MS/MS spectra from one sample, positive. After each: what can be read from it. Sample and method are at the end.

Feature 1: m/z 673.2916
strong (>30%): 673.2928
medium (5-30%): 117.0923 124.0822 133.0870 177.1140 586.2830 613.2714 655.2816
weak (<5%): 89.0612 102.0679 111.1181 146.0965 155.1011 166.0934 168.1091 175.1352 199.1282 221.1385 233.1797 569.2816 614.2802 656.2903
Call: Peaks explained: 655.2816 C34H38F3N4O6+, 117.0923 C6H13O2+. Ion C34H40F3N4O7+; neutral C34H39F3N4O7, RDBE 16; structure open. RT 17.1 min.

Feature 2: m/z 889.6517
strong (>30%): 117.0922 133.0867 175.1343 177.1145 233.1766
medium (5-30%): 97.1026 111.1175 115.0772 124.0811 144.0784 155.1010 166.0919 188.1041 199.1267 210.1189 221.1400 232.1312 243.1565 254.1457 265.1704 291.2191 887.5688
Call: Peaks explained: 291.2191 C15H31O5+, 175.1343 C9H19O3+, 117.0922 C6H13O2+, 115.0772 C6H11O2+. Ion C45H93O16+, likely [M+H]+ of C45H92O16; structure open. RT 18.5 min.
Candidates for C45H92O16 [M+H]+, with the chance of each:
  CC(O)COC(C)COC(C)COC(C)COC(C)COC(C)COC(C)COC(C)COC(C)COC(C)COC(C)COC(C)COC(C)COC(C)COC(C)CO: 0.36
  not listed: 0.64

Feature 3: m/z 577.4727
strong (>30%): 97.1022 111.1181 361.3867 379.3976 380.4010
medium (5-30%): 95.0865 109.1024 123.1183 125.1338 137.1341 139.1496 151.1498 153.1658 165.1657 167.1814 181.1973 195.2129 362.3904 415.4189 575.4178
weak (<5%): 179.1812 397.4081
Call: Main product ions: 379.3976 C26H51O+, 111.1181 C8H15+, 97.1022 C7H13+. Level 2: C32H64O8 | [M+H]+ | CC(O)CCCCCCCCCCCCCCCCCCCCCC(O)CCOC1OC(CO)C(O)C(O)C1O Branching and double-bond position are not determined by this spectrum. RT 22.5 min.

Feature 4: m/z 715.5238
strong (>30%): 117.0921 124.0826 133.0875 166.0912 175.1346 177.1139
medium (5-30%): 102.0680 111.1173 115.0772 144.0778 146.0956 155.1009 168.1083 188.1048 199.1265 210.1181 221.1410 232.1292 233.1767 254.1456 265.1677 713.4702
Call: Fragments: 175.1346 C9H19O3+, 117.0921 C6H13O2+. Ion C36H75O13+, likely [M+H]+ of C36H74O13; structure open. RT 30.0 min.

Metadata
Source: Nostoc calcicola
Mass spectrometer: impact
Sample metadata: fraction: BB4
Dataset: Fractionation of strain 142 and 5
